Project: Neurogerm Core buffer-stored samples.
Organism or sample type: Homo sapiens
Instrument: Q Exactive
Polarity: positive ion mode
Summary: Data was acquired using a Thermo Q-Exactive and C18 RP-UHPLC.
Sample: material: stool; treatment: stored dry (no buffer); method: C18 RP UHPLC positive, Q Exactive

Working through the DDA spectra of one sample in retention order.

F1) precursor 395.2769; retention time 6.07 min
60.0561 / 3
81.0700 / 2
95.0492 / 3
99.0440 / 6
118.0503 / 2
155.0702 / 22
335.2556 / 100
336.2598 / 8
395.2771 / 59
Ion C21H40NaO5+, likely [M+Na]+ of C21H40O5; structure open.
Peak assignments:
- m/z 99.0440 C5H7O2+
- m/z 155.0702 C8H11O3+
- m/z 335.2556 C19H36NaO3+ (loss of C2H4O2)
- m/z 395.2771 C21H40NaO5+ precursor

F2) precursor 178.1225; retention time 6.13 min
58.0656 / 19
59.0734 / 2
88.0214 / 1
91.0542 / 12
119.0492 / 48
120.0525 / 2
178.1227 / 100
Ion formula C11H16NO+; adduct and structure open.
Peak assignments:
- m/z 58.0656 C3H8N+
- m/z 91.0542 C7H7+ (loss of C4H9NO)
- m/z 119.0492 C8H7O+ (loss of C3H9N)
- m/z 178.1227 C11H16NO+ precursor
Chance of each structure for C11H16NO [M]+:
- (3-formylphenyl)methyl-trimethylazanium, C[N+](C)(C)Cc1cccc(C=O)c1, p=0.34
- (2-formylphenyl)methyl-trimethylazanium, C[N+](C)(C)Cc1ccccc1C=O, p=0.27
- trimethyl(phenacyl)azanium, C[N+](C)(C)CC(=O)c1ccccc1, p=0.16
- (4-formylphenyl)methyl-trimethylazanium, C[N+](C)(C)Cc1ccc(C=O)cc1, p=0.04
- something else, p=0.19

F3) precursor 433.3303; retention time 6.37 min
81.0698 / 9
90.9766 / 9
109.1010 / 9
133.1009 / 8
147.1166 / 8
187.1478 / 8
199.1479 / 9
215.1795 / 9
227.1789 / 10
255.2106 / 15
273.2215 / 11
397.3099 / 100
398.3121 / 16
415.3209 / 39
Ion formula C27H45O4+; adduct and structure open.
Peak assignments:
- m/z 81.0698 C6H9+
- m/z 109.1010 C8H13+
- m/z 133.1009 C10H13+
- m/z 147.1166 C11H15+
- m/z 187.1478 C14H19+
- m/z 199.1479 C15H19+
- m/z 215.1795 C16H23+
- m/z 227.1789 C17H23+
- m/z 255.2106 C19H27+
- m/z 273.2215 C19H29O+
- m/z 397.3099 C27H41O2+ (loss of 2 H2O)
- m/z 415.3209 C27H43O3+ (loss of H2O)

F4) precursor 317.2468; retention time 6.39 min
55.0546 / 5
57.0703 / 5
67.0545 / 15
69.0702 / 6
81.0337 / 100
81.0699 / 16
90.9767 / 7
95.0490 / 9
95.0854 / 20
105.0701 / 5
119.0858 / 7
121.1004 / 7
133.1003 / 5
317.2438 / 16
Ion formula C21H33O2+; adduct and structure open.
Peak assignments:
- m/z 55.0546 C4H7+
- m/z 57.0703 C4H9+
- m/z 67.0545 C5H7+
- m/z 69.0702 C5H9+
- m/z 81.0337 C5H5O+
- m/z 81.0699 C6H9+
- m/z 95.0490 C6H7O+
- m/z 95.0854 C7H11+
- m/z 105.0701 C8H9+
- m/z 119.0858 C9H11+
- m/z 121.1004 C9H13+
- m/z 133.1003 C10H13+
- m/z 317.2438 C21H33O2+ precursor
Chance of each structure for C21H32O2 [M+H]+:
- 17-(furan-2-yl)heptadeca-3,7,9-trien-6-ol, CCC=CCC(O)C=CC=CCCCCCCCc1ccco1, p=0.13
- CCCCCC=CCC=CCCCCC=CC1=CC(C)OC1=O, p=0.04
- something else, p=0.83

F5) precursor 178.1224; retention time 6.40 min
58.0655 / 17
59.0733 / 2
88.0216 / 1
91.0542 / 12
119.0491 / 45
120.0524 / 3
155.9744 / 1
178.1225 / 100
Ion formula C11H16NO+; adduct and structure open.
Peak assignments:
- m/z 58.0655 C3H8N+
- m/z 91.0542 C7H7+ (loss of C4H9NO)
- m/z 119.0491 C8H7O+ (loss of C3H9N)
- m/z 178.1225 C11H16NO+ precursor
Chance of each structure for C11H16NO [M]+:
- (3-formylphenyl)methyl-trimethylazanium, C[N+](C)(C)Cc1cccc(C=O)c1, p=0.34
- (2-formylphenyl)methyl-trimethylazanium, C[N+](C)(C)Cc1ccccc1C=O, p=0.27
- trimethyl(phenacyl)azanium, C[N+](C)(C)CC(=O)c1ccccc1, p=0.16
- (4-formylphenyl)methyl-trimethylazanium, C[N+](C)(C)Cc1ccc(C=O)cc1, p=0.04
- something else, p=0.19

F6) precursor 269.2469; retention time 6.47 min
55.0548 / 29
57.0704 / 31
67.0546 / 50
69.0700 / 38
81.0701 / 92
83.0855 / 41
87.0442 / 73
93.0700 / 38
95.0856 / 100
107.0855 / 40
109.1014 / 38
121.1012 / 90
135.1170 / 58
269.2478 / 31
Ion formula C17H33O2+; adduct and structure open.
Peak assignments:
- m/z 55.0548 C4H7+
- m/z 57.0704 C4H9+
- m/z 67.0546 C5H7+
- m/z 69.0700 C5H9+
- m/z 81.0701 C6H9+
- m/z 83.0855 C6H11+
- m/z 87.0442 C4H7O2+
- m/z 93.0700 C7H9+
- m/z 95.0856 C7H11+
- m/z 107.0855 C8H11+
- m/z 109.1014 C8H13+
- m/z 121.1012 C9H13+
- m/z 135.1170 C10H15+
- m/z 269.2478 C17H33O2+ precursor

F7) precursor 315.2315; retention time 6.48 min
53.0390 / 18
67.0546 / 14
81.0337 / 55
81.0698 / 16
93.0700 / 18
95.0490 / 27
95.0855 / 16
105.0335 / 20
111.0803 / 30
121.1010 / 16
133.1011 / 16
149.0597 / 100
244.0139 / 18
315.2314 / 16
Ion formula C21H31O2+; adduct and structure open.
Peak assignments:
- m/z 53.0390 C4H5+
- m/z 67.0546 C5H7+
- m/z 81.0337 C5H5O+
- m/z 81.0698 C6H9+
- m/z 93.0700 C7H9+
- m/z 95.0490 C6H7O+
- m/z 95.0855 C7H11+
- m/z 105.0335 C7H5O+
- m/z 111.0803 C7H11O+
- m/z 121.1010 C9H13+
- m/z 133.1011 C10H13+
- m/z 149.0597 C9H9O2+
- m/z 315.2314 C21H31O2+ precursor

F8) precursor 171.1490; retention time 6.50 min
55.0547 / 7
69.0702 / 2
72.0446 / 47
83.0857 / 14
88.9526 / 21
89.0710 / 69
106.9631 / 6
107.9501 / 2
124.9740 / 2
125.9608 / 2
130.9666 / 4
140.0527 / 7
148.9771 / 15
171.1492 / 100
Ion formula C9H19N2O+; adduct and structure open.
Peak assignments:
- m/z 55.0547 C4H7+
- m/z 72.0446 C3H6NO+ (loss of C6H13N)
- m/z 83.0857 C6H11+ (loss of C3H8N2O)
- m/z 89.0710 C3H9N2O+ (loss of C6H10)
- m/z 171.1492 C9H19N2O+ precursor
Chance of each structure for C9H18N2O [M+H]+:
- 3-Cyclohexyl-1,1-dimethylurea, CN(C)C(=O)NC1CCCCC1, p=0.37
- something else, p=0.63

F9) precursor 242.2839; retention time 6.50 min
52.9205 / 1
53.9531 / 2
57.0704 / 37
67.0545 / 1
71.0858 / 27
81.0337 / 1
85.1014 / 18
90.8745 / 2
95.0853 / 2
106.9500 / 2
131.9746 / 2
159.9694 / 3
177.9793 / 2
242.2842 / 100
Ion formula C16H36N+; adduct and structure open. Likely class: Organonitrogen compounds.
Peak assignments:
- m/z 57.0704 C4H9+
- m/z 71.0858 C5H11+
- m/z 85.1014 C6H13+
- m/z 242.2842 C16H36N+ precursor

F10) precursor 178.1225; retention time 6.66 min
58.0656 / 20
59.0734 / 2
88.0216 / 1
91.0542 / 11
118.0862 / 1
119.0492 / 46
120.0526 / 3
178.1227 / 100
Ion formula C11H16NO+; adduct and structure open.
Peak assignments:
- m/z 58.0656 C3H8N+
- m/z 91.0542 C7H7+ (loss of C4H9NO)
- m/z 119.0492 C8H7O+ (loss of C3H9N)
- m/z 178.1227 C11H16NO+ precursor
Chance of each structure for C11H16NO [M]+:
- (3-formylphenyl)methyl-trimethylazanium, C[N+](C)(C)Cc1cccc(C=O)c1, p=0.34
- (2-formylphenyl)methyl-trimethylazanium, C[N+](C)(C)Cc1ccccc1C=O, p=0.27
- trimethyl(phenacyl)azanium, C[N+](C)(C)CC(=O)c1ccccc1, p=0.16
- (4-formylphenyl)methyl-trimethylazanium, C[N+](C)(C)Cc1ccc(C=O)cc1, p=0.04
- something else, p=0.19

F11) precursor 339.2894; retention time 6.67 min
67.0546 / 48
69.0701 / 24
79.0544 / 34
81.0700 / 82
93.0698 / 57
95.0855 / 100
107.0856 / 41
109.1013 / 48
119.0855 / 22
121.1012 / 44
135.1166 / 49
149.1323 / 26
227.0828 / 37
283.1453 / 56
Ion formula C21H39O3+; adduct and structure open. Likely class: Glycerolipids. May be an in-source fragment.
Peak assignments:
- m/z 67.0546 C5H7+
- m/z 69.0701 C5H9+
- m/z 79.0544 C6H7+
- m/z 81.0700 C6H9+
- m/z 93.0698 C7H9+
- m/z 95.0855 C7H11+
- m/z 107.0856 C8H11+
- m/z 109.1013 C8H13+
- m/z 119.0855 C9H11+
- m/z 121.1012 C9H13+
- m/z 135.1166 C10H15+
- m/z 149.1323 C11H17+

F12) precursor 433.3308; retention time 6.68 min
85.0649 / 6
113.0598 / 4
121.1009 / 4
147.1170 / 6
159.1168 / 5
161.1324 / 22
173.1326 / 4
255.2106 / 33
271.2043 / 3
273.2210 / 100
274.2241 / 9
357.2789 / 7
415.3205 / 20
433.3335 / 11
Ion formula C27H45O4+; adduct and structure open.
Peak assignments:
- m/z 85.0649 C5H9O+
- m/z 147.1170 C11H15+
- m/z 159.1168 C12H15+
- m/z 161.1324 C12H17+
- m/z 255.2106 C19H27+
- m/z 273.2210 C19H29O+
- m/z 357.2789 C24H37O2+ (loss of C3H8O2)
- m/z 415.3205 C27H43O3+ (loss of H2O)
- m/z 433.3335 C27H45O4+ precursor

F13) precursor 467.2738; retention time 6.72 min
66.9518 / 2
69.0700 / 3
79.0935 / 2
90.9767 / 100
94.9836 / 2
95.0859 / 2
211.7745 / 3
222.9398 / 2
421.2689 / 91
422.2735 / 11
Unknown.

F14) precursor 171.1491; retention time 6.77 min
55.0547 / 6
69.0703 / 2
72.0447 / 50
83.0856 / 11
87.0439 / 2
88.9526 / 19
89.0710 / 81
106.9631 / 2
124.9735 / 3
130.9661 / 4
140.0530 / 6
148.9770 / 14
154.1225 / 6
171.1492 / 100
Ion formula C9H19N2O+; adduct and structure open.
Peak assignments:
- m/z 55.0547 C4H7+
- m/z 72.0447 C3H6NO+ (loss of C6H13N)
- m/z 83.0856 C6H11+ (loss of C3H8N2O)
- m/z 89.0710 C3H9N2O+ (loss of C6H10)
- m/z 154.1225 C9H16NO+ (loss of NH3)
- m/z 171.1492 C9H19N2O+ precursor
Chance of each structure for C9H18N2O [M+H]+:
- 3-Cyclohexyl-1,1-dimethylurea, CN(C)C(=O)NC1CCCCC1, p=0.37
- something else, p=0.63

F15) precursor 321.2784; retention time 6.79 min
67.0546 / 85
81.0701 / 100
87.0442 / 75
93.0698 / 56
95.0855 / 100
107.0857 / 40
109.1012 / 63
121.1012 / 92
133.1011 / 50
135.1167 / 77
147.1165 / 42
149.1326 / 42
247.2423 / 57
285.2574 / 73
Ion formula C21H37O2+; adduct and structure open.
Peak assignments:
- m/z 67.0546 C5H7+
- m/z 81.0701 C6H9+
- m/z 87.0442 C4H7O2+
- m/z 93.0698 C7H9+
- m/z 95.0855 C7H11+
- m/z 107.0857 C8H11+
- m/z 109.1012 C8H13+
- m/z 121.1012 C9H13+
- m/z 133.1011 C10H13+
- m/z 135.1167 C10H15+
- m/z 147.1165 C11H15+
- m/z 149.1326 C11H17+
- m/z 247.2423 C18H31+ (loss of C3H6O2)
- m/z 285.2574 C21H33+ (loss of 2 H2O)

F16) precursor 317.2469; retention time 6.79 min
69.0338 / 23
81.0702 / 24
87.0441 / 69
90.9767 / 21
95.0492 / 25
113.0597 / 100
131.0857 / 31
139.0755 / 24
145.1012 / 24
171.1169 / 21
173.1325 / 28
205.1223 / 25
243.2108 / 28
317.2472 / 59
Ion C21H33O2+, likely [M+H]+ of C21H32O2; structure open.
Peak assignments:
- m/z 69.0338 C4H5O+
- m/z 81.0702 C6H9+
- m/z 87.0441 C4H7O2+
- m/z 95.0492 C6H7O+
- m/z 113.0597 C6H9O2+
- m/z 131.0857 C10H11+
- m/z 139.0755 C8H11O2+
- m/z 145.1012 C11H13+
- m/z 171.1169 C13H15+
- m/z 173.1325 C13H17+
- m/z 205.1223 C13H17O2+
- m/z 243.2108 C18H27+ (loss of C3H6O2)
- m/z 317.2472 C21H33O2+ precursor

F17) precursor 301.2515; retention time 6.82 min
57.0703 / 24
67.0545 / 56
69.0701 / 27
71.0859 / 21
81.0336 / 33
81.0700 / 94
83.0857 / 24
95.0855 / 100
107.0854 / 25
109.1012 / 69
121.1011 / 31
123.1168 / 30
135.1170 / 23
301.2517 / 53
Ion formula C21H33O+; adduct and structure open.
Peak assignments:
- m/z 57.0703 C4H9+
- m/z 67.0545 C5H7+
- m/z 69.0701 C5H9+
- m/z 71.0859 C5H11+
- m/z 81.0336 C5H5O+
- m/z 81.0700 C6H9+
- m/z 83.0857 C6H11+
- m/z 95.0855 C7H11+
- m/z 107.0854 C8H11+
- m/z 109.1012 C8H13+
- m/z 121.1011 C9H13+
- m/z 123.1168 C9H15+
- m/z 135.1170 C10H15+
- m/z 301.2517 C21H33O+ precursor

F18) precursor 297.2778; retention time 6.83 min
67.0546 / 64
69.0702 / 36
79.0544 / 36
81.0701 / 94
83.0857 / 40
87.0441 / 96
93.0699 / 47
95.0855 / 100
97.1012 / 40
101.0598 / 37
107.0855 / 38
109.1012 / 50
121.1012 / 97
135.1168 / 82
Ion C19H37O2+, likely [M+H]+ of C19H36O2; structure open.
Peak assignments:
- m/z 67.0546 C5H7+
- m/z 69.0702 C5H9+
- m/z 79.0544 C6H7+
- m/z 81.0701 C6H9+
- m/z 83.0857 C6H11+
- m/z 87.0441 C4H7O2+
- m/z 93.0699 C7H9+
- m/z 95.0855 C7H11+
- m/z 97.1012 C7H13+
- m/z 101.0598 C5H9O2+
- m/z 107.0855 C8H11+
- m/z 109.1012 C8H13+
- m/z 121.1012 C9H13+
- m/z 135.1168 C10H15+

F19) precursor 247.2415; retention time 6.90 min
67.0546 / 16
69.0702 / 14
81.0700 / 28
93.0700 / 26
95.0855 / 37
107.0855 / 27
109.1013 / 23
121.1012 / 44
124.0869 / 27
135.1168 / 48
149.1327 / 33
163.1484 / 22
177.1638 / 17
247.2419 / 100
Ion formula C18H31+; adduct and structure open.
Peak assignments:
- m/z 67.0546 C5H7+
- m/z 69.0702 C5H9+
- m/z 81.0700 C6H9+
- m/z 93.0700 C7H9+
- m/z 95.0855 C7H11+
- m/z 107.0855 C8H11+
- m/z 109.1013 C8H13+
- m/z 121.1012 C9H13+
- m/z 135.1168 C10H15+
- m/z 149.1327 C11H17+ (loss of C7H14)
- m/z 163.1484 C12H19+ (loss of C6H12)
- m/z 177.1638 C13H21+ (loss of C5H10)
- m/z 247.2419 C18H31+ precursor

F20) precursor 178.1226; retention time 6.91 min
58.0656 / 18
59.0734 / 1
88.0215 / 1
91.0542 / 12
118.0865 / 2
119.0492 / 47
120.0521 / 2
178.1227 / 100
Ion formula C11H16NO+; adduct and structure open.
Peak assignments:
- m/z 58.0656 C3H8N+
- m/z 91.0542 C7H7+ (loss of C4H9NO)
- m/z 119.0492 C8H7O+ (loss of C3H9N)
- m/z 178.1227 C11H16NO+ precursor
Chance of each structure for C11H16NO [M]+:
- (3-formylphenyl)methyl-trimethylazanium, C[N+](C)(C)Cc1cccc(C=O)c1, p=0.34
- (2-formylphenyl)methyl-trimethylazanium, C[N+](C)(C)Cc1ccccc1C=O, p=0.27
- trimethyl(phenacyl)azanium, C[N+](C)(C)CC(=O)c1ccccc1, p=0.16
- (4-formylphenyl)methyl-trimethylazanium, C[N+](C)(C)Cc1ccc(C=O)cc1, p=0.04
- something else, p=0.19

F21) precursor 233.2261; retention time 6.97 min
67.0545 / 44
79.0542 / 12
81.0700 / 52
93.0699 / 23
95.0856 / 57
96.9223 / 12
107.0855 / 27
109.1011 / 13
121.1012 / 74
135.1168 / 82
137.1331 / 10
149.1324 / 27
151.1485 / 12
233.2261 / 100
Ion formula C17H29+; adduct and structure open.
Peak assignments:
- m/z 67.0545 C5H7+
- m/z 79.0542 C6H7+
- m/z 81.0700 C6H9+
- m/z 93.0699 C7H9+
- m/z 95.0856 C7H11+
- m/z 107.0855 C8H11+
- m/z 109.1011 C8H13+
- m/z 121.1012 C9H13+
- m/z 135.1168 C10H15+ (loss of C7H14)
- m/z 137.1331 C10H17+ (loss of C7H12)
- m/z 149.1324 C11H17+ (loss of C6H12)
- m/z 151.1485 C11H19+ (loss of C6H10)
- m/z 233.2261 C17H29+ precursor
Chance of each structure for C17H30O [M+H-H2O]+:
- heptadeca-7,9,12-trien-6-ol, CCCCC=CCC=CC=CC(O)CCCCC, p=0.08
- C=CCCCCCC(O)C=CC=CCCCCC (in silico), p=0.04
- something else, p=0.88

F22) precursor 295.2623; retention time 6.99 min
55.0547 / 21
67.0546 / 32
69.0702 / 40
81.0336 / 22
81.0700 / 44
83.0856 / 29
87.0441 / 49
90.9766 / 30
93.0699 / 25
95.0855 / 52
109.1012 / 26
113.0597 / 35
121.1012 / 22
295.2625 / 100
Ion formula C19H35O2+; adduct and structure open.
Peak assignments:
- m/z 55.0547 C4H7+
- m/z 67.0546 C5H7+
- m/z 69.0702 C5H9+
- m/z 81.0336 C5H5O+
- m/z 81.0700 C6H9+
- m/z 83.0856 C6H11+
- m/z 87.0441 C4H7O2+
- m/z 93.0699 C7H9+
- m/z 95.0855 C7H11+
- m/z 109.1012 C8H13+
- m/z 113.0597 C6H9O2+
- m/z 121.1012 C9H13+
- m/z 295.2625 C19H35O2+ precursor

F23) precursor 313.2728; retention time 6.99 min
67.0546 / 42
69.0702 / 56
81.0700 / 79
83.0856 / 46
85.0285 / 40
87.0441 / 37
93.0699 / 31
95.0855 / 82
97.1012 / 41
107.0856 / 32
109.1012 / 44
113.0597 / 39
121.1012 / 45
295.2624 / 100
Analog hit: FA 16:1 | [M+H]+ | delta +58.0419 | +C3H6O. So [M+H]+ of C19H36O3. The formula is firmer than the structure.
Peak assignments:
- m/z 67.0546 C5H7+
- m/z 69.0702 C5H9+
- m/z 81.0700 C6H9+
- m/z 83.0856 C6H11+
- m/z 93.0699 C7H9+
- m/z 95.0855 C7H11+
- m/z 97.1012 C7H13+
- m/z 107.0856 C8H11+
- m/z 109.1012 C8H13+
- m/z 121.1012 C9H13+
- m/z 295.2624 C19H35O2+ (loss of H2O)

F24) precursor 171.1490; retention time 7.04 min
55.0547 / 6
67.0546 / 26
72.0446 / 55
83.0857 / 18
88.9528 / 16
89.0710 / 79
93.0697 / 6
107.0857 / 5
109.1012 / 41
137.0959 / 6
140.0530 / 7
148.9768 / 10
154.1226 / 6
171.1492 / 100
Ion C9H19N2O+, likely [M+H]+ of C9H18N2O; structure open.
Peak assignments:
- m/z 55.0547 C4H7+
- m/z 67.0546 C5H7+
- m/z 72.0446 C3H6NO+ (loss of C6H13N)
- m/z 83.0857 C6H11+ (loss of C3H8N2O)
- m/z 89.0710 C3H9N2O+ (loss of C6H10)
- m/z 93.0697 C7H9+ (loss of C2H10N2O)
- m/z 107.0857 C8H11+ (loss of CH8N2O)
- m/z 109.1012 C8H13+ (loss of CH6N2O)
- m/z 154.1226 C9H16NO+ (loss of NH3)
- m/z 171.1492 C9H19N2O+ precursor

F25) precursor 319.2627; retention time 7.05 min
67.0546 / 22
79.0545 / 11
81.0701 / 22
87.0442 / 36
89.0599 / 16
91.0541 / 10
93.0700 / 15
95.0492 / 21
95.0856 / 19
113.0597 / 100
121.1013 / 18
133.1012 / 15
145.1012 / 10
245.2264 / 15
Ion formula C21H35O2+; adduct and structure open.
Peak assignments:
- m/z 67.0546 C5H7+
- m/z 79.0545 C6H7+
- m/z 81.0701 C6H9+
- m/z 87.0442 C4H7O2+
- m/z 91.0541 C7H7+
- m/z 93.0700 C7H9+
- m/z 95.0492 C6H7O+
- m/z 95.0856 C7H11+
- m/z 113.0597 C6H9O2+
- m/z 121.1013 C9H13+
- m/z 133.1012 C10H13+
- m/z 145.1012 C11H13+
- m/z 245.2264 C18H29+ (loss of C3H6O2)

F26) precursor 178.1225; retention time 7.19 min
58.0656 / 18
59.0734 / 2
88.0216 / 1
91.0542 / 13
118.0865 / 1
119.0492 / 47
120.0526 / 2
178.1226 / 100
Ion formula C11H16NO+; adduct and structure open.
Peak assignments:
- m/z 58.0656 C3H8N+
- m/z 91.0542 C7H7+ (loss of C4H9NO)
- m/z 119.0492 C8H7O+ (loss of C3H9N)
- m/z 178.1226 C11H16NO+ precursor
Chance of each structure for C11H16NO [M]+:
- (3-formylphenyl)methyl-trimethylazanium, C[N+](C)(C)Cc1cccc(C=O)c1, p=0.34
- (2-formylphenyl)methyl-trimethylazanium, C[N+](C)(C)Cc1ccccc1C=O, p=0.27
- trimethyl(phenacyl)azanium, C[N+](C)(C)CC(=O)c1ccccc1, p=0.16
- (4-formylphenyl)methyl-trimethylazanium, C[N+](C)(C)Cc1ccc(C=O)cc1, p=0.04
- something else, p=0.19

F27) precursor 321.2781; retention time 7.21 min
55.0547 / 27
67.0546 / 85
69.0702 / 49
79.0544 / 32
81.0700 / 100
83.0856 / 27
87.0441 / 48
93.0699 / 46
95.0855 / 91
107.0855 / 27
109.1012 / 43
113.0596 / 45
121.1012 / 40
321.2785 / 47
Ion formula C21H37O2+; adduct and structure open.
Peak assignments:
- m/z 55.0547 C4H7+
- m/z 67.0546 C5H7+
- m/z 69.0702 C5H9+
- m/z 79.0544 C6H7+
- m/z 81.0700 C6H9+
- m/z 83.0856 C6H11+
- m/z 87.0441 C4H7O2+
- m/z 93.0699 C7H9+
- m/z 95.0855 C7H11+
- m/z 107.0855 C8H11+
- m/z 109.1012 C8H13+
- m/z 113.0596 C6H9O2+
- m/z 121.1012 C9H13+
- m/z 321.2785 C21H37O2+ precursor

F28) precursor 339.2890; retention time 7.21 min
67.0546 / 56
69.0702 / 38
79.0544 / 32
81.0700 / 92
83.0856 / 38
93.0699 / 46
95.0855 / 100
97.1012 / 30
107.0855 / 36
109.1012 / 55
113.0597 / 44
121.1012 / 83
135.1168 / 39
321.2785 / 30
Ion formula C21H39O3+; adduct and structure open.
Peak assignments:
- m/z 67.0546 C5H7+
- m/z 69.0702 C5H9+
- m/z 79.0544 C6H7+
- m/z 81.0700 C6H9+
- m/z 83.0856 C6H11+
- m/z 93.0699 C7H9+
- m/z 95.0855 C7H11+
- m/z 97.1012 C7H13+
- m/z 107.0855 C8H11+
- m/z 109.1012 C8H13+
- m/z 113.0597 C6H9O2+
- m/z 121.1012 C9H13+
- m/z 135.1168 C10H15+
- m/z 321.2785 C21H37O2+ (loss of H2O)

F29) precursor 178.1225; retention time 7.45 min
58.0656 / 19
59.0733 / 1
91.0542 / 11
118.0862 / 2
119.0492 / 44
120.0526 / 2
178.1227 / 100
Ion formula C11H16NO+; adduct and structure open.
Peak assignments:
- m/z 58.0656 C3H8N+
- m/z 91.0542 C7H7+ (loss of C4H9NO)
- m/z 119.0492 C8H7O+ (loss of C3H9N)
- m/z 178.1227 C11H16NO+ precursor
Chance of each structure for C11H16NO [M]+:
- (3-formylphenyl)methyl-trimethylazanium, C[N+](C)(C)Cc1cccc(C=O)c1, p=0.34
- (2-formylphenyl)methyl-trimethylazanium, C[N+](C)(C)Cc1ccccc1C=O, p=0.27
- trimethyl(phenacyl)azanium, C[N+](C)(C)CC(=O)c1ccccc1, p=0.16
- (4-formylphenyl)methyl-trimethylazanium, C[N+](C)(C)Cc1ccc(C=O)cc1, p=0.04
- something else, p=0.19

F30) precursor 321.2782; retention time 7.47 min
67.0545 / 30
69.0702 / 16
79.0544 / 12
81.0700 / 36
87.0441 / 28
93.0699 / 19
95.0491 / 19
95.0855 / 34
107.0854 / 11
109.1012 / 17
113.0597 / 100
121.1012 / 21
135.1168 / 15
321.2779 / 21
Ion formula C21H37O2+; adduct and structure open.
Peak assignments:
- m/z 67.0545 C5H7+
- m/z 69.0702 C5H9+
- m/z 79.0544 C6H7+
- m/z 81.0700 C6H9+
- m/z 87.0441 C4H7O2+
- m/z 93.0699 C7H9+
- m/z 95.0491 C6H7O+
- m/z 95.0855 C7H11+
- m/z 107.0854 C8H11+
- m/z 109.1012 C8H13+
- m/z 113.0597 C6H9O2+
- m/z 121.1012 C9H13+
- m/z 135.1168 C10H15+
- m/z 321.2779 C21H37O2+ precursor
